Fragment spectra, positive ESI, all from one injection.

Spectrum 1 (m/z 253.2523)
55.055 16 C4H7+
57.071 20 C4H9+
67.055 30 C5H7+
69.071 37 C5H9+
71.086 11 C5H11+
81.070 68 C6H9+
83.086 65 C6H11+
95.086 100 C7H11+
97.102 41 C7H13+
109.102 65 C8H13+
111.117 14 C8H15+
123.117 32 C9H15+
140.069 11
200.918 37
228.913 46
229.075 17
230.910 12
253.253 11 precursor
What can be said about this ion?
The ion is C17H33O+. RT 3.9 min.

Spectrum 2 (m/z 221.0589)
90.977 1
107.061 1
108.068 1
174.985 1
177.047 1
185.082 9 C10H9N4+
186.090 29 C10H10N4+•
187.094 3
196.940 1
198.001 1
205.042 1
221.059 100 precursor
What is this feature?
C10H10ClN4+; most likely C10H9ClN4 as [M+H]+. No structure assigned. RT 3.5 min.
Candidates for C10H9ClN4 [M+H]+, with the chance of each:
  4-N-(6-chloropyridazin-3-yl)benzene-1,4-diamine, Nc1ccc(Nc2ccc(Cl)nn2)cc1: 0.29
  4-N-(5-chloropyrimidin-2-yl)benzene-1,4-diamine, Nc1ccc(Nc2ncc(Cl)cn2)cc1: 0.04
  Nc1ccc(Nc2nccc(Cl)n2)cc1 (in silico): 0.03
  not listed: 0.64

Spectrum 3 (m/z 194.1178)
58.066 13 C3H8N+
81.071 3 C6H9+
89.060 11
93.070 2 C7H9+
95.086 3 C7H11+
107.086 2 C8H11+
118.963 2
125.964 3
133.086 3
135.044 35 C8H7O2+
136.048 3
138.066 2
141.970 3
141.979 4
155.975 2
169.974 10
170.973 6
194.118 100 precursor
Which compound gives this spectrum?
C11H16NO2+; most likely C11H15NO2 as [M+H]+. No structure assigned. RT 4.0 min.
Candidates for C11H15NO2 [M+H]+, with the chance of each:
  CNC(C)Cc1cccc(C(=O)O)c1 (in silico): 0.11
  4-[2-(methylamino)propyl]benzoic acid, CNC(C)Cc1ccc(C(=O)O)cc1: 0.11
  1,3-Benzodioxolylbutanamine, CCC(N)Cc1ccc2c(c1)OCO2: 0.07
  not listed: 0.71

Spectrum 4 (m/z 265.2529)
55.055 13 C4H7+
57.071 22 C4H9+
67.055 19 C5H7+
69.071 39 C5H9+
81.070 40 C6H9+
83.086 28 C6H11+
93.070 13 C7H9+
95.086 40 C7H11+
97.102 34 C7H13+
107.086 14 C8H11+
109.102 30 C8H13+
111.117 14 C8H15+
121.101 27 C9H13+
135.003 27
135.117 31 C10H15+
149.133 18 C11H17+
247.242 41 C18H31+
265.253 100 precursor
Annotation?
The ion is C18H33O+. Class: Fatty Acyls. RT 3.6 min.

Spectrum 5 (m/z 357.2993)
57.071 31 C4H9+
69.071 55 C5H9+
71.086 34 C5H11+
81.070 46 C6H9+
83.086 37 C6H11+
89.060 67
95.086 41 C7H11+
97.102 43 C7H13+
109.102 29 C8H13+
121.101 38 C9H13+
133.086 32
135.117 50 C10H15+
149.133 37 C11H17+
163.149 28 C12H19+
247.242 100 C18H31+
248.246 26
265.252 81 C18H33O+
297.278 53 C19H37O2+
What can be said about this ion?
C21H41O4+; most likely C21H40O4 as [M+H]+. No structure assigned. RT 3.8 min.

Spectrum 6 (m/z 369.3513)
69.071 13 C5H9+
81.071 22 C6H9+
83.086 18 C6H11+
87.045 14
89.060 19
95.086 27 C7H11+
97.102 12 C7H13+
107.086 13 C8H11+
109.102 26 C8H13+
121.101 13 C9H13+
123.117 14 C9H15+
135.117 26 C10H15+
147.117 53 C11H15+
149.133 20 C11H17+
161.133 42 C12H17+
175.148 12 C13H19+
215.180 12 C16H23+
369.352 100 precursor
What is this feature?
The ion is C27H45+. RT 3.9 min.

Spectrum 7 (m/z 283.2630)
55.055 33 C4H7+
57.071 100 C4H9+
69.071 73 C5H9+
71.086 74 C5H11+
81.070 62 C6H9+
83.086 86 C6H11+
85.102 52 C6H13+
95.086 73 C7H11+
97.065 38 C6H9O+
97.102 69 C7H13+
107.086 35 C8H11+
109.101 48 C8H13+
121.101 44 C9H13+
135.117 54 C10H15+
149.132 53 C11H17+
163.148 31
247.242 58 C18H31+
265.253 41 C18H33O+
Identity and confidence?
The ion is C18H35O2+. Class: Fatty Acyls. RT 3.3 min.

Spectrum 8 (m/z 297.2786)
57.071 56 C4H9+
69.071 82 C5H9+
71.086 47 C5H11+
81.070 72 C6H9+
83.086 77 C6H11+
93.070 32 C7H9+
95.086 82 C7H11+
97.065 34 C6H9O+
97.102 82 C7H13+
107.086 39 C8H11+
109.102 50 C8H13+
111.117 33 C8H15+
121.101 64 C9H13+
135.117 74 C10H15+
149.133 56 C11H17+
163.148 34 C12H19+
247.242 100 C18H31+
265.253 73 C18H33O+
Annotation?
The ion is C19H37O2+. Class: Fatty Acyls. RT 3.7 min.

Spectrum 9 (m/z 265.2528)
55.055 16 C4H7+
57.071 20 C4H9+
67.055 26 C5H7+
69.071 39 C5H9+
81.070 44 C6H9+
83.086 39 C6H11+
93.070 18 C7H9+
95.086 52 C7H11+
97.102 38 C7H13+
107.086 22 C8H11+
109.102 27 C8H13+
121.101 32 C9H13+
135.003 39
135.117 32 C10H15+
149.133 23 C11H17+
163.148 18 C12H19+
247.242 46 C18H31+
265.253 100 precursor
Best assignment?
The ion is C18H33O+. Possibly formed in the source. RT 3.7 min.

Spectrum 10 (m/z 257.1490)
57.071 2
74.097 2
84.960 2
88.076 2
95.086 3
140.068 100 C5H11NNaO2+
141.072 4
214.917 2
232.929 7
250.939 2
Which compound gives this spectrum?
The ion is C10H22N2NaO4+. RT 3.8 min.

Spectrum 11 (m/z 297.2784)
57.071 56 C4H9+
69.071 86 C5H9+
71.086 43 C5H11+
81.070 63 C6H9+
83.086 79 C6H11+
85.102 31 C6H13+
93.070 32 C7H9+
95.086 75 C7H11+
97.102 75 C7H13+
107.086 39 C8H11+
109.102 46 C8H13+
111.117 35 C8H15+
121.101 70 C9H13+
135.117 72 C10H15+
149.133 55 C11H17+
163.148 32 C12H19+
247.242 100 C18H31+
265.253 71 C18H33O+
What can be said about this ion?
The ion is C19H37O2+. Class: Fatty Acyls. Possibly formed in the source. RT 3.8 min.

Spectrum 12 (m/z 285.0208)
68.050 3
92.050 11 C6H6N+
108.045 27 C6H6NO+
130.017 4 C4H5ClN3+
156.011 100 C6H6NO2S+
157.015 6
285.021 22 precursor
What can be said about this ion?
C10H9ClN4O2S, seen as [M+H]+. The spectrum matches Sulfachloropyridazine, Clc1ccc(NS(=O)(=O)c2ccc(N)cc2)nn1 (MSI level 2). Ambiguous: Sulfaclozine (Nc1ccc(S(=O)(=O)Nc2cncc(Cl)n2)cc1) fits too. RT 3.5 min.

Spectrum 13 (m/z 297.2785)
57.071 60 C4H9+
69.071 87 C5H9+
71.086 51 C5H11+
81.070 74 C6H9+
83.086 78 C6H11+
85.102 33 C6H13+
93.070 34 C7H9+
95.086 82 C7H11+
97.065 35 C6H9O+
97.102 81 C7H13+
107.086 42 C8H11+
109.102 47 C8H13+
111.117 39 C8H15+
121.101 67 C9H13+
135.117 79 C10H15+
149.132 53 C11H17+
247.242 100 C18H31+
265.253 69 C18H33O+
Annotation?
The ion is C19H37O2+. RT 3.6 min.

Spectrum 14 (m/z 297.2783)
57.071 65 C4H9+
69.071 95 C5H9+
71.086 54 C5H11+
81.070 69 C6H9+
83.086 86 C6H11+
85.102 36 C6H13+
93.070 35 C7H9+
95.086 82 C7H11+
97.102 86 C7H13+
107.086 40 C8H11+
109.102 55 C8H13+
111.117 41 C8H15+
121.101 73 C9H13+
135.117 82 C10H15+
149.133 55 C11H17+
163.148 36 C12H19+
247.242 100 C18H31+
265.253 78 C18H33O+
Annotation?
The ion is C19H37O2+. Class: Fatty Acyls. RT 3.4 min.

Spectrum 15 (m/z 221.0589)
107.060 1
108.068 1
185.082 8 C10H9N4+
186.090 30 C10H10N4+•
187.094 3
221.059 100 precursor
Best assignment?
C10H10ClN4+; most likely C10H9ClN4 as [M+H]+. No structure assigned. RT 3.4 min.
Candidates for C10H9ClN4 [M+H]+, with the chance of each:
  4-N-(6-chloropyridazin-3-yl)benzene-1,4-diamine, Nc1ccc(Nc2ccc(Cl)nn2)cc1: 0.29
  4-N-(5-chloropyrimidin-2-yl)benzene-1,4-diamine, Nc1ccc(Nc2ncc(Cl)cn2)cc1: 0.04
  Nc1ccc(Nc2nccc(Cl)n2)cc1 (in silico): 0.03
  not listed: 0.64

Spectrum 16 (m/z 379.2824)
73.029 7 C3H5O2+
80.055 4
85.100 1
87.045 4 C4H7O2+
89.060 38
102.068 2
133.086 17
177.113 9
199.126 2
206.117 5
221.138 2
284.889 1
319.260 8 C19H36NaO2+
320.264 2
379.282 100 precursor
Best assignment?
C21H40NaO4+; most likely C21H40O4 as [M+Na]+. No structure assigned. This ion alone may not settle the call. RT 3.8 min.

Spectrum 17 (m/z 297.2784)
57.071 64 C4H9+
69.071 81 C5H9+
71.086 44 C5H11+
81.070 77 C6H9+
83.086 78 C6H11+
93.070 36 C7H9+
95.086 83 C7H11+
97.065 36 C6H9O+
97.102 81 C7H13+
107.086 40 C8H11+
109.102 51 C8H13+
111.117 37 C8H15+
121.101 67 C9H13+
135.117 72 C10H15+
149.133 56 C11H17+
163.148 34 C12H19+
247.242 100 C18H31+
265.253 67 C18H33O+
Which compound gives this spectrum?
The ion is C19H37O2+. Class: Fatty Acyls. RT 3.9 min.

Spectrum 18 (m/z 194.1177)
58.066 13 C3H8N+
67.055 2 C5H7+
81.070 3 C6H9+
89.060 14
93.070 2 C7H9+
95.086 3 C7H11+
118.963 3
125.965 4
133.086 3
135.044 34 C8H7O2+
135.117 2 C10H15+
136.048 3
141.970 3
141.979 6
149.060 2 C9H9O2+
169.974 15
170.973 7
194.118 100 precursor
Identity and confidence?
C11H16NO2+; most likely C11H15NO2 as [M+H]+. No structure assigned. RT 3.6 min.
Candidates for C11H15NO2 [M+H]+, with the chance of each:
  CNC(C)Cc1cccc(C(=O)O)c1 (in silico): 0.10
  4-[2-(methylamino)propyl]benzoic acid, CNC(C)Cc1ccc(C(=O)O)cc1: 0.06
  not listed: 0.84

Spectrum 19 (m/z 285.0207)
68.050 3
92.050 14 C6H6N+ (piece *c1ccc(N)cc1)
108.045 28 C6H6NO+
130.017 4
156.011 100 C6H6NO2S+ (piece *S(=O)(=O)c1ccc(N)cc1)
157.015 6
285.021 20 precursor
What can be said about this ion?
Sulfachloropyridazine, Nc1ccc(S(=O)(=O)Nc2ccc(Cl)nn2)cc1; C10H9ClN4O2S, [M+H]+. No standard was run. Class: Benzene and substituted derivatives. RT 3.4 min.
Candidates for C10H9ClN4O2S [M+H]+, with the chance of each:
  Sulfachloropyridazine, Nc1ccc(S(=O)(=O)Nc2ccc(Cl)nn2)cc1: 0.91
  Sulfaclozine, Nc1ccc(S(=O)(=O)Nc2cncc(Cl)n2)cc1: 0.04
  not listed: 0.05

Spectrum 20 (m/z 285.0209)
68.050 4
92.050 7 C6H6N+
108.045 28 C6H6NO+
130.017 4 C4H5ClN3+
156.011 100 C6H6NO2S+
157.015 6
285.021 22 precursor
Identity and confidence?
[M+H]+ of Sulfachloropyridazine (C10H9ClN4O2S); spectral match. N(c1ccc(Cl)nn1)S(=O)(=O)c1ccc(N)cc1 Alternative with the same formula: Sulfaclozine (Nc1ccc(S(=O)(=O)Nc2cncc(Cl)n2)cc1). (Benzenoids > Benzene and substituted derivatives). RT 3.6 min.

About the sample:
Instrument: Q Exactive
Preparation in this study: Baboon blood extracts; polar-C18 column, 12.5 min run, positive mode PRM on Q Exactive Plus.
Sample: run type: standard; method: polar-C18, positive PRM, Q Exactive Plus
Study: Massive UTEP BB Pos PRM 04192019
Accession: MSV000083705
